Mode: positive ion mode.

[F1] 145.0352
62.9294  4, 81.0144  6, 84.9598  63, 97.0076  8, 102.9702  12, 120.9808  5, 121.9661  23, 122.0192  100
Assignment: No confident match or formula. Retention time: 152 s.

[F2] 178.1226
55.9349  5, 58.0656  19 [C3H8N+], 59.0735  2, 88.0214  5, 90.9474  2, 91.0540  11 [C7H7+], 113.9636  4, 115.9792  1, 119.0491  46 [C8H7O+], 120.0523  2, 128.9506  11, 131.0858  2, 131.9742  9, 135.9456  4, 141.9581  2, 146.9612  5, 149.9846  4, 153.9552  2, 155.9748  8, 159.0805  2, 178.1225  100 [precursor]
Assignment: Composition C11H16NO+; not identified further. Confidence 1.00. Retention time: 161 s.
Ranked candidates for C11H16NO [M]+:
0.28 (2-formylphenyl)methyl-trimethylazanium, C[N+](C)(C)Cc1ccccc1C=O
0.17 trimethyl(phenacyl)azanium, C[N+](C)(C)CC(=O)c1ccccc1
0.11 (3-formylphenyl)methyl-trimethylazanium, C[N+](C)(C)Cc1cccc(C=O)c1
0.07 (4-formylphenyl)methyl-trimethylazanium, C[N+](C)(C)Cc1ccc(C=O)cc1
0.37 something else

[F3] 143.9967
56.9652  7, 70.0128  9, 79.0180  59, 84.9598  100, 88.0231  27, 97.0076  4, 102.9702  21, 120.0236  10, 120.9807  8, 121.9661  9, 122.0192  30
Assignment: Unassigned. Retention time: 142 s.

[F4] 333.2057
50.9174  2, 105.0696  3 [C8H9+], 107.0853  4 [C8H11+], 116.0705  3, 121.1008  3 [C9H13+], 131.0853  4 [C10H11+], 147.0807  3 [C10H11O+], 149.0591  7 [C9H9O2+], 167.1435  3 [C11H19O+], 175.1106  3, 211.1311  4, 269.1889  12 [C19H25O+], 287.1176  4, 287.1989  4, 315.2310  5, 333.2059  100 [precursor]
Assignment: Composition C20H29O4+; not identified further. Confidence 0.99. Retention time: 169 s.

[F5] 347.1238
116.0702  4 [C5H10NO2+], 120.0807  3, 138.0551  9 [C7H8NO2+], 138.0916  4 [C8H12NO+], 166.0508  5 [C8H8NO3+], 168.0657  8 [C8H10NO3+], 175.9839  4, 180.1020  100 [C10H14NO2+], 182.0809  7 [C9H12NO3+], 196.8935  4, 208.1041  4, 223.1466  4, 226.0874  7, 240.1014  5 [C15H14NO2+], 241.0976  16 [C14H13N2O2+], 256.0949  5, 268.0977  7 [C16H14NO3+], 284.0915  16 [C16H14NO4+], 287.1025  19 [C15H15N2O4+], 301.1178  18 [C16H17N2O4+], 319.1276  4 [C16H19N2O5+], 347.1232  69 [precursor]
Assignment: Ion C17H19N2O6+, likely [M+H]+ of C17H18N2O6; structure open. Confidence 0.92. Retention time: 151 s.
Ranked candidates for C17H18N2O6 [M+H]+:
0.27 Nifedipine, COC(=O)C1=C(C)NC(C)=C(C(=O)OC)C1c1ccccc1[N+](=O)[O-]
0.25 Miraxanthin V, O=C(O)C1=CC(=CC=NCCc2ccc(O)c(O)c2)CC(C(=O)O)N1
0.48 something else

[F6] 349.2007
81.0697  15 [C6H9+], 86.0965  20, 90.0549  7, 93.0698  8 [C7H9+], 95.0853  8 [C7H11+], 105.0698  22 [C8H9+], 107.0853  9 [C8H11+], 119.0854  10 [C9H11+], 131.0856  16 [C10H11+], 145.1009  17 [C11H13+], 147.1167  16 [C11H15+], 156.0764  7, 157.1007  8 [C12H13+], 159.1167  8 [C12H15+], 171.1165  8 [C13H15+], 207.1167  9, 225.1644  20 [C17H21+], 249.1641  35 [C19H21+], 267.1737  50 [C19H23O+], 271.1685  20 [C18H23O2+], 285.1837  20 [C19H25O2+], 295.1683  26 [C20H23O2+], 303.1946  10 [C19H27O3+], 313.1800  65 [C20H25O3+], 313.2136  8, 317.1487  25, 331.1898  100 [C20H27O4+], 349.2014  19 [precursor]
Assignment: Precursor ion composition C20H29O5+; no structure assigned. Retention time: 171 s.

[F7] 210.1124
67.0544  5 [C5H7+], 81.0700  3, 84.9599  13, 95.0856  13 [C7H11+], 96.0810  5 [C6H10N+], 116.9661  6, 123.0803  8 [C8H11O+], 124.0757  100 [C7H10NO+], 140.1067  5 [C8H14NO+], 144.9607  9, 164.1071  54 [C10H14NO+], 165.0912  7 [C10H13O2+], 186.9648  6, 192.1019  53 [C11H14NO2+], 210.1123  38 [precursor]
Assignment: Composition C11H16NO3+; not identified further. Confidence 1.00. Retention time: 165 s.

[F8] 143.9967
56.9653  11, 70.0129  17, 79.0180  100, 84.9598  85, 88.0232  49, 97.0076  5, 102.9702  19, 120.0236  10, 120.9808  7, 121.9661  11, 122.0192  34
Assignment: No annotation. Retention time: 163 s.

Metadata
Species: Mus musculus
Acquired on: Q Exactive
Preparation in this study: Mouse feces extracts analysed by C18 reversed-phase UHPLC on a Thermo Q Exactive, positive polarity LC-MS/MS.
Material: feces
Medium: high-fat diet
Genotype: wild type
Data set: SEED - Fpr1
